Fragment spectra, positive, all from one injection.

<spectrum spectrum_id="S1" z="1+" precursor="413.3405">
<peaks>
<Peak mz="69.0693" intensity="6" ann="C5H9+"/>
<Peak mz="83.0849" intensity="5" ann="C6H11+"/>
<Peak mz="95.0849" intensity="7" ann="C7H11+"/>
<Peak mz="107.0854" intensity="5" ann="C8H11+"/>
<Peak mz="125.1317" intensity="5" ann="C9H17+"/>
<Peak mz="145.1003" intensity="6" ann="C11H13+"/>
<Peak mz="173.0958" intensity="91" ann="C12H13O+"/>
<Peak mz="175.1116" intensity="20" ann="C12H15O+"/>
<Peak mz="191.1062" intensity="73" ann="C12H15O2+"/>
<Peak mz="213.1267" intensity="5" ann="C15H17O+"/>
<Peak mz="227.1421" intensity="4" ann="C16H19O+ loss of C12H26O"/>
<Peak mz="241.1578" intensity="4" ann="C17H21O+ loss of C11H24O"/>
<Peak mz="395.3303" intensity="24" ann="C28H43O+ loss of H2O"/>
<Peak mz="413.3405" intensity="100" ann="C28H45O2+ precursor"/>
</peaks>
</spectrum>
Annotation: Ion C28H45O2+, likely [M+H]+ of C28H44O2; structure open. Elutes at 17.5 min.
Ranked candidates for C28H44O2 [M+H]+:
- CC(C)C(C)CCC(C)C1CCC2C3=C(CCC21C)C1(C)CCC(O)CC1=CC3=O (in silico) (20%)
- not listed (80%)

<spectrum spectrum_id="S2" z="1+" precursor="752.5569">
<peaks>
<Peak mz="81.0694" intensity="13" ann="C6H9+"/>
<Peak mz="95.0849" intensity="26" ann="C7H11+"/>
<Peak mz="105.0690" intensity="15" ann="C8H9+"/>
<Peak mz="119.0849" intensity="23" ann="C9H11+"/>
<Peak mz="121.1010" intensity="16" ann="C9H13+"/>
<Peak mz="129.0545" intensity="12" ann="C6H9O3+"/>
<Peak mz="133.1007" intensity="14" ann="C10H13+"/>
<Peak mz="184.0730" intensity="31" ann="C5H15NO4P+"/>
<Peak mz="294.3169" intensity="18"/>
<Peak mz="307.3015" intensity="12"/>
<Peak mz="361.2725" intensity="97" ann="C23H37O3+"/>
<Peak mz="392.2910" intensity="55" ann="C20H43NO4P+"/>
<Peak mz="611.5403" intensity="21"/>
<Peak mz="752.5573" intensity="100" ann="C43H79NO7P+ precursor"/>
</peaks>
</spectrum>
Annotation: The ion is C43H79NO7P+. Elutes at 17.5 min.

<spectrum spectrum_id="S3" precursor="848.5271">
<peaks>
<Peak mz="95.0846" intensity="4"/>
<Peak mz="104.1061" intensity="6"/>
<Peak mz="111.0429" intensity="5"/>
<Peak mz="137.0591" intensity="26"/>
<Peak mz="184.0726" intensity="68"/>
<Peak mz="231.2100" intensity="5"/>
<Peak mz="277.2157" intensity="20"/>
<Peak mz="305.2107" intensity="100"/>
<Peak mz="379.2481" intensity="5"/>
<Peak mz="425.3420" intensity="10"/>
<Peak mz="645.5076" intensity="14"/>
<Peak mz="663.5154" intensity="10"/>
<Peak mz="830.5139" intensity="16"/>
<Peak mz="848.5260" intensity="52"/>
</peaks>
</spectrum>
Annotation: No annotation. Elutes at 17.5 min.

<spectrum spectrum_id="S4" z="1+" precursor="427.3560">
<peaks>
<Peak mz="83.0851" intensity="17" ann="C6H11+"/>
<Peak mz="95.0853" intensity="23" ann="C7H11+"/>
<Peak mz="105.0697" intensity="15" ann="C8H9+"/>
<Peak mz="109.1013" intensity="19" ann="C8H13+"/>
<Peak mz="119.0851" intensity="15" ann="C9H11+"/>
<Peak mz="133.1008" intensity="13" ann="C10H13+"/>
<Peak mz="145.1005" intensity="15" ann="C11H13+"/>
<Peak mz="147.1168" intensity="13" ann="C11H15+"/>
<Peak mz="173.0957" intensity="68" ann="C12H13O+"/>
<Peak mz="175.1118" intensity="17" ann="C12H15O+"/>
<Peak mz="191.1068" intensity="59" ann="C12H15O2+"/>
<Peak mz="407.3302" intensity="14"/>
<Peak mz="425.3409" intensity="63"/>
<Peak mz="427.3561" intensity="100" ann="C29H47O2+ precursor"/>
</peaks>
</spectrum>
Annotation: The ion is C29H47O2+. Likely class: Steroids and steroid derivatives. Elutes at 17.6 min.

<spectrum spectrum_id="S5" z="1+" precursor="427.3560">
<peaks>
<Peak mz="81.0692" intensity="26" ann="C6H9+"/>
<Peak mz="93.0696" intensity="21" ann="C7H9+"/>
<Peak mz="95.0851" intensity="33" ann="C7H11+"/>
<Peak mz="105.0696" intensity="20" ann="C8H9+"/>
<Peak mz="107.0853" intensity="28" ann="C8H11+"/>
<Peak mz="109.1008" intensity="29" ann="C8H13+"/>
<Peak mz="133.1008" intensity="23" ann="C10H13+"/>
<Peak mz="145.1009" intensity="25" ann="C11H13+"/>
<Peak mz="147.1169" intensity="20" ann="C11H15+"/>
<Peak mz="173.0956" intensity="90" ann="C12H13O+"/>
<Peak mz="191.1064" intensity="64" ann="C12H15O2+"/>
<Peak mz="409.3460" intensity="20" ann="C29H45O+ loss of H2O"/>
<Peak mz="425.3412" intensity="52"/>
<Peak mz="427.3563" intensity="100" ann="C29H47O2+ precursor"/>
</peaks>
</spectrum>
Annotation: The ion is C29H47O2+. Elutes at 17.6 min.

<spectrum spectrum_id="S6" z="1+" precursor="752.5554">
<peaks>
<Peak mz="81.0694" intensity="16" ann="C6H9+"/>
<Peak mz="91.0539" intensity="15" ann="C7H7+"/>
<Peak mz="95.0851" intensity="19" ann="C7H11+"/>
<Peak mz="107.0855" intensity="14" ann="C8H11+"/>
<Peak mz="119.0852" intensity="18" ann="C9H11+"/>
<Peak mz="133.1004" intensity="14" ann="C10H13+"/>
<Peak mz="184.0733" intensity="45" ann="C5H15NO4P+"/>
<Peak mz="203.1799" intensity="14" ann="C15H23+"/>
<Peak mz="294.3152" intensity="18" ann="C20H40N+"/>
<Peak mz="307.3004" intensity="14"/>
<Peak mz="361.2736" intensity="100" ann="C23H37O3+"/>
<Peak mz="392.2916" intensity="49" ann="C20H43NO4P+"/>
<Peak mz="611.5390" intensity="19" ann="C41H71O3+ loss of C2H8NO4P"/>
<Peak mz="752.5579" intensity="88" ann="C43H79NO7P+ precursor"/>
</peaks>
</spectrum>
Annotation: The ion is C43H79NO7P+. Elutes at 17.8 min.

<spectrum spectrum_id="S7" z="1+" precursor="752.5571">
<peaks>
<Peak mz="81.0698" intensity="17" ann="C6H9+"/>
<Peak mz="91.0534" intensity="15" ann="C7H7+"/>
<Peak mz="95.0852" intensity="22" ann="C7H11+"/>
<Peak mz="105.0696" intensity="14" ann="C8H9+"/>
<Peak mz="119.0852" intensity="22" ann="C9H11+"/>
<Peak mz="129.0549" intensity="12" ann="C6H9O3+"/>
<Peak mz="133.1012" intensity="15" ann="C10H13+"/>
<Peak mz="184.0730" intensity="55" ann="C5H15NO4P+"/>
<Peak mz="203.1792" intensity="19" ann="C15H23+"/>
<Peak mz="294.3150" intensity="21" ann="C20H40N+"/>
<Peak mz="361.2735" intensity="100" ann="C23H37O3+"/>
<Peak mz="392.2922" intensity="59" ann="C20H43NO4P+"/>
<Peak mz="611.5380" intensity="24" ann="C41H71O3+ loss of C2H8NO4P"/>
<Peak mz="752.5561" intensity="96" ann="C43H79NO7P+ precursor"/>
</peaks>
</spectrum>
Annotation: The ion is C43H79NO7P+. Elutes at 17.8 min.

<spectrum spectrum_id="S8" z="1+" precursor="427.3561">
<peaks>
<Peak mz="81.0692" intensity="18" ann="C6H9+"/>
<Peak mz="95.0851" intensity="20" ann="C7H11+"/>
<Peak mz="105.0702" intensity="13" ann="C8H9+"/>
<Peak mz="107.0852" intensity="20" ann="C8H11+"/>
<Peak mz="109.1006" intensity="19" ann="C8H13+"/>
<Peak mz="121.1007" intensity="13" ann="C9H13+"/>
<Peak mz="133.1010" intensity="14" ann="C10H13+"/>
<Peak mz="145.1008" intensity="17" ann="C11H13+"/>
<Peak mz="173.0954" intensity="50" ann="C12H13O+"/>
<Peak mz="175.1106" intensity="17" ann="C12H15O+"/>
<Peak mz="191.1057" intensity="43" ann="C12H15O2+"/>
<Peak mz="409.3458" intensity="13" ann="C29H45O+ loss of H2O"/>
<Peak mz="425.3406" intensity="27"/>
<Peak mz="427.3554" intensity="100" ann="C29H47O2+ precursor"/>
</peaks>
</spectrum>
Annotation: The ion is C29H47O2+. Likely class: Steroids and steroid derivatives. Elutes at 17.8 min.

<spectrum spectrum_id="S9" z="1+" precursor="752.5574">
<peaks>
<Peak mz="81.0693" intensity="20" ann="C6H9+"/>
<Peak mz="91.0540" intensity="18" ann="C7H7+"/>
<Peak mz="95.0852" intensity="21" ann="C7H11+"/>
<Peak mz="107.0847" intensity="14" ann="C8H11+"/>
<Peak mz="121.0998" intensity="17"/>
<Peak mz="133.1000" intensity="14" ann="C10H13+"/>
<Peak mz="184.0732" intensity="50" ann="C5H15NO4P+"/>
<Peak mz="203.1781" intensity="17" ann="C15H23+"/>
<Peak mz="294.3156" intensity="18" ann="C20H40N+"/>
<Peak mz="307.2997" intensity="15" ann="C21H39O+"/>
<Peak mz="361.2737" intensity="95" ann="C23H37O3+"/>
<Peak mz="392.2924" intensity="57" ann="C20H43NO4P+"/>
<Peak mz="611.5373" intensity="23" ann="C41H71O3+ loss of C2H8NO4P"/>
<Peak mz="752.5562" intensity="100" ann="C43H79NO7P+ precursor"/>
</peaks>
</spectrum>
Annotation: The ion is C43H79NO7P+. Elutes at 17.8 min.

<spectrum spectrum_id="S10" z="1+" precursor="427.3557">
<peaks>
<Peak mz="83.0847" intensity="28" ann="C6H11+"/>
<Peak mz="93.0689" intensity="18" ann="C7H9+"/>
<Peak mz="95.0846" intensity="35" ann="C7H11+"/>
<Peak mz="105.0691" intensity="15" ann="C8H9+"/>
<Peak mz="107.0850" intensity="26" ann="C8H11+"/>
<Peak mz="109.1004" intensity="26" ann="C8H13+"/>
<Peak mz="121.1005" intensity="18" ann="C9H13+"/>
<Peak mz="133.1002" intensity="15" ann="C10H13+"/>
<Peak mz="145.1015" intensity="25" ann="C11H13+"/>
<Peak mz="173.0956" intensity="100" ann="C12H13O+"/>
<Peak mz="175.1113" intensity="21" ann="C12H15O+"/>
<Peak mz="191.1057" intensity="70" ann="C12H15O2+"/>
<Peak mz="425.3401" intensity="37"/>
<Peak mz="427.3555" intensity="97" ann="C29H47O2+ precursor"/>
</peaks>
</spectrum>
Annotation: The ion is C29H47O2+. Elutes at 17.8 min.
Ranked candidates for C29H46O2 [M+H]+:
- CCC(CCC(C)C1CCC2C3=C(CCC21C)C1(C)CCC(O)CC1=CC3=O)C(C)C (11%)
- CCC(CCC(C)C1CCC2C3=CC(=O)C4(O)CC=CCC4(C)C3CCC21C)C(C)C (6%)
- Stigmast-4-ene-3,6-dione, CCC(CCC(C)C1CCC2C3CC(=O)C4=CC(=O)CCC4(C)C3CCC12C)C(C)C (6%)
- not listed (77%)

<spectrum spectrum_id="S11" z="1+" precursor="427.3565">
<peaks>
<Peak mz="81.0695" intensity="18" ann="C6H9+"/>
<Peak mz="93.0694" intensity="14" ann="C7H9+"/>
<Peak mz="95.0852" intensity="27" ann="C7H11+"/>
<Peak mz="105.0695" intensity="14" ann="C8H9+"/>
<Peak mz="109.1007" intensity="16" ann="C8H13+"/>
<Peak mz="121.1012" intensity="13" ann="C9H13+"/>
<Peak mz="133.1012" intensity="15" ann="C10H13+"/>
<Peak mz="145.1007" intensity="15" ann="C11H13+"/>
<Peak mz="173.0960" intensity="100" ann="C12H13O+"/>
<Peak mz="175.1114" intensity="24" ann="C12H15O+"/>
<Peak mz="191.1061" intensity="78" ann="C12H15O2+"/>
<Peak mz="409.3459" intensity="18" ann="C29H45O+ loss of H2O"/>
<Peak mz="425.3403" intensity="23"/>
<Peak mz="427.3559" intensity="94" ann="C29H47O2+ precursor"/>
</peaks>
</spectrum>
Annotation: The ion is C29H47O2+. Elutes at 17.9 min.

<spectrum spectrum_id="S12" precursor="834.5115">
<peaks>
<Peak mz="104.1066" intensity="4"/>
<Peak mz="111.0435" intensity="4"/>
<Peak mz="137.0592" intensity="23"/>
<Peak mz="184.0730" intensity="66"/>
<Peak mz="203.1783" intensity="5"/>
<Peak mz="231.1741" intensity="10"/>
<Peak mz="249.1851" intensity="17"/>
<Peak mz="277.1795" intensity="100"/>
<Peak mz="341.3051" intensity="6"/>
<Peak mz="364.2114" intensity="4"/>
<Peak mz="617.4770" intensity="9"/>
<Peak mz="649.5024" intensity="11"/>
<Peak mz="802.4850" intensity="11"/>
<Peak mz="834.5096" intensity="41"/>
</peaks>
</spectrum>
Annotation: Unknown. Elutes at 17.9 min.

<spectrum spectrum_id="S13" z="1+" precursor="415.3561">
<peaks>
<Peak mz="81.0691" intensity="14" ann="C6H9+"/>
<Peak mz="93.0690" intensity="9" ann="C7H9+"/>
<Peak mz="95.0851" intensity="19" ann="C7H11+"/>
<Peak mz="105.0697" intensity="11" ann="C8H9+"/>
<Peak mz="107.0858" intensity="12" ann="C8H11+"/>
<Peak mz="119.0849" intensity="12" ann="C9H11+"/>
<Peak mz="121.1018" intensity="7" ann="C9H13+"/>
<Peak mz="133.1008" intensity="12" ann="C10H13+"/>
<Peak mz="145.1008" intensity="11" ann="C11H13+"/>
<Peak mz="159.1166" intensity="12" ann="C12H15+"/>
<Peak mz="161.1312" intensity="8" ann="C12H17+"/>
<Peak mz="397.3458" intensity="22" ann="C28H45O+ loss of H2O"/>
<Peak mz="413.3409" intensity="19"/>
<Peak mz="415.3563" intensity="100" ann="C28H47O2+ precursor"/>
</peaks>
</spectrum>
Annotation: The ion is C28H47O2+. Elutes at 17.9 min.

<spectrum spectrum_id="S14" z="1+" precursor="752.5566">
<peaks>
<Peak mz="81.0693" intensity="28" ann="C6H9+"/>
<Peak mz="95.0850" intensity="34" ann="C7H11+"/>
<Peak mz="105.0697" intensity="23" ann="C8H9+"/>
<Peak mz="119.0850" intensity="28" ann="C9H11+"/>
<Peak mz="129.0541" intensity="17" ann="C6H9O3+"/>
<Peak mz="133.1008" intensity="22" ann="C10H13+"/>
<Peak mz="184.0727" intensity="62" ann="C5H15NO4P+"/>
<Peak mz="203.1791" intensity="22" ann="C15H23+"/>
<Peak mz="294.3148" intensity="33" ann="C20H40N+"/>
<Peak mz="344.3522" intensity="22" ann="C21H46NO2+"/>
<Peak mz="361.2730" intensity="100" ann="C23H37O3+"/>
<Peak mz="392.2916" intensity="55" ann="C20H43NO4P+"/>
<Peak mz="611.5397" intensity="22" ann="C41H71O3+ loss of C2H8NO4P"/>
<Peak mz="752.5558" intensity="93" ann="C43H79NO7P+ precursor"/>
</peaks>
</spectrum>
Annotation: The ion is C43H79NO7P+. Likely class: Glycerophospholipids. Elutes at 18.0 min.

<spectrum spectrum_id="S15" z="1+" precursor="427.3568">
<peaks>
<Peak mz="83.0850" intensity="11" ann="C6H11+"/>
<Peak mz="95.0850" intensity="9" ann="C7H11+"/>
<Peak mz="109.1008" intensity="5" ann="C8H13+"/>
<Peak mz="121.1008" intensity="3"/>
<Peak mz="133.1008" intensity="4"/>
<Peak mz="145.1008" intensity="7" ann="C11H13+"/>
<Peak mz="149.0964" intensity="3"/>
<Peak mz="159.1165" intensity="3"/>
<Peak mz="173.0956" intensity="100" ann="C12H13O+"/>
<Peak mz="175.1114" intensity="23" ann="C12H15O+"/>
<Peak mz="191.1063" intensity="83" ann="C12H15O2+"/>
<Peak mz="213.1265" intensity="6" ann="C15H17O+"/>
<Peak mz="409.3457" intensity="17" ann="C29H45O+ loss of H2O"/>
<Peak mz="427.3568" intensity="67" ann="C29H47O2+ precursor"/>
</peaks>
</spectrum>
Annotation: Ion C29H47O2+, likely [M+H]+ of C29H46O2; structure open. Elutes at 18.1 min.
Ranked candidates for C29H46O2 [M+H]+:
- CCC(CCC(C)C1CCC2C3=C(CCC21C)C1(C)CCC(O)CC1=CC3=O)C(C)C (31%)
- not listed (69%)

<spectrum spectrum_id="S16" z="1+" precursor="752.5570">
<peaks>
<Peak mz="81.0699" intensity="14" ann="C6H9+"/>
<Peak mz="91.0537" intensity="21" ann="C7H7+"/>
<Peak mz="95.0851" intensity="19" ann="C7H11+"/>
<Peak mz="107.0850" intensity="14" ann="C8H11+"/>
<Peak mz="119.0848" intensity="18" ann="C9H11+"/>
<Peak mz="133.1007" intensity="11" ann="C10H13+"/>
<Peak mz="184.0729" intensity="40" ann="C5H15NO4P+"/>
<Peak mz="203.1790" intensity="14" ann="C15H23+"/>
<Peak mz="294.3149" intensity="17" ann="C20H40N+"/>
<Peak mz="307.2990" intensity="17" ann="C21H39O+"/>
<Peak mz="361.2728" intensity="94" ann="C23H37O3+"/>
<Peak mz="392.2916" intensity="55" ann="C20H43NO4P+"/>
<Peak mz="611.5371" intensity="21" ann="C41H71O3+ loss of C2H8NO4P"/>
<Peak mz="752.5555" intensity="100" ann="C43H79NO7P+ precursor"/>
</peaks>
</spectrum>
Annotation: The ion is C43H79NO7P+. Likely class: Glycerophospholipids. Elutes at 18.1 min.

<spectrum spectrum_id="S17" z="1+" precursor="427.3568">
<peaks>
<Peak mz="83.0851" intensity="12" ann="C6H11+"/>
<Peak mz="95.0850" intensity="10" ann="C7H11+"/>
<Peak mz="109.1009" intensity="7" ann="C8H13+"/>
<Peak mz="119.0849" intensity="4"/>
<Peak mz="121.1011" intensity="3"/>
<Peak mz="133.1010" intensity="3"/>
<Peak mz="145.1011" intensity="7" ann="C11H13+"/>
<Peak mz="159.1160" intensity="3"/>
<Peak mz="173.0959" intensity="100" ann="C12H13O+"/>
<Peak mz="175.1115" intensity="27" ann="C12H15O+"/>
<Peak mz="191.1067" intensity="85" ann="C12H15O2+"/>
<Peak mz="213.1278" intensity="6" ann="C15H17O+"/>
<Peak mz="409.3460" intensity="17" ann="C29H45O+ loss of H2O"/>
<Peak mz="427.3565" intensity="63" ann="C29H47O2+ precursor"/>
</peaks>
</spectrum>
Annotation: Ion C29H47O2+, likely [M+H]+ of C29H46O2; structure open. Elutes at 18.1 min.
Ranked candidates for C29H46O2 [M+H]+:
- CCC(CCC(C)C1CCC2C3=C(CCC21C)C1(C)CCC(O)CC1=CC3=O)C(C)C (31%)
- not listed (69%)

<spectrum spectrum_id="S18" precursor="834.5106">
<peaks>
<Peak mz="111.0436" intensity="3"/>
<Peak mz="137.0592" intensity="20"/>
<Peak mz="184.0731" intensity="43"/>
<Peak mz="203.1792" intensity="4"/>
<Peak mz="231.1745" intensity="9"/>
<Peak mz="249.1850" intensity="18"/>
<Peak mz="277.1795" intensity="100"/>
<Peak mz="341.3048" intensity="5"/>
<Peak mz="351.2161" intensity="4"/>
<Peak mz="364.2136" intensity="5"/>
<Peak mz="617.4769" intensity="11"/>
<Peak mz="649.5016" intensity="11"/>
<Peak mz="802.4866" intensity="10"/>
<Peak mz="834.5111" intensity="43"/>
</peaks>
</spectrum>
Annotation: No confident match or formula. Elutes at 18.1 min.

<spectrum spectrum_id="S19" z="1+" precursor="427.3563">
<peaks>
<Peak mz="83.0850" intensity="14" ann="C6H11+"/>
<Peak mz="95.0854" intensity="11" ann="C7H11+"/>
<Peak mz="109.1008" intensity="7" ann="C8H13+"/>
<Peak mz="121.1012" intensity="4" ann="C9H13+"/>
<Peak mz="145.1015" intensity="10" ann="C11H13+"/>
<Peak mz="147.1164" intensity="4"/>
<Peak mz="173.0961" intensity="100" ann="C12H13O+"/>
<Peak mz="175.1116" intensity="26" ann="C12H15O+"/>
<Peak mz="187.1115" intensity="5" ann="C13H15O+"/>
<Peak mz="191.1067" intensity="73" ann="C12H15O2+"/>
<Peak mz="213.1269" intensity="5" ann="C15H17O+"/>
<Peak mz="227.1434" intensity="5" ann="C16H19O+"/>
<Peak mz="409.3468" intensity="18"/>
<Peak mz="427.3567" intensity="67" ann="C29H47O2+ precursor"/>
</peaks>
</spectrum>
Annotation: Ion C29H47O2+, likely [M+H]+ of C29H46O2; structure open. Elutes at 18.1 min.
Ranked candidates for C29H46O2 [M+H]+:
- CCC(CCC(C)C1CCC2C3=C(CCC21C)C1(C)CCC(O)CC1=CC3=O)C(C)C (31%)
- not listed (69%)

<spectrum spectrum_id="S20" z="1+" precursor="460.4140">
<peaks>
<Peak mz="83.0847" intensity="6" ann="C6H11+"/>
<Peak mz="105.0692" intensity="4" ann="C8H9+"/>
<Peak mz="156.1742" intensity="100" ann="C10H22N+"/>
<Peak mz="174.1847" intensity="20" ann="C10H24NO+"/>
<Peak mz="442.4019" intensity="10" ann="C30H52NO+ loss of H2O"/>
<Peak mz="460.4130" intensity="30" ann="C30H54NO2+ precursor"/>
</peaks>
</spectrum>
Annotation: Tentative composition C30H54NO2+. Elutes at 18.2 min.

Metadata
Sample origin: Orbicella faveolata
Mass spectrometer: impact II
Preparation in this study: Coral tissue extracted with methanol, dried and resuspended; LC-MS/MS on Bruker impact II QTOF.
Material: coral tissue extract
Health: healthy (SCTLD absent)
Treatment: epoxy
Setting: ECA
Time: Fall
Study: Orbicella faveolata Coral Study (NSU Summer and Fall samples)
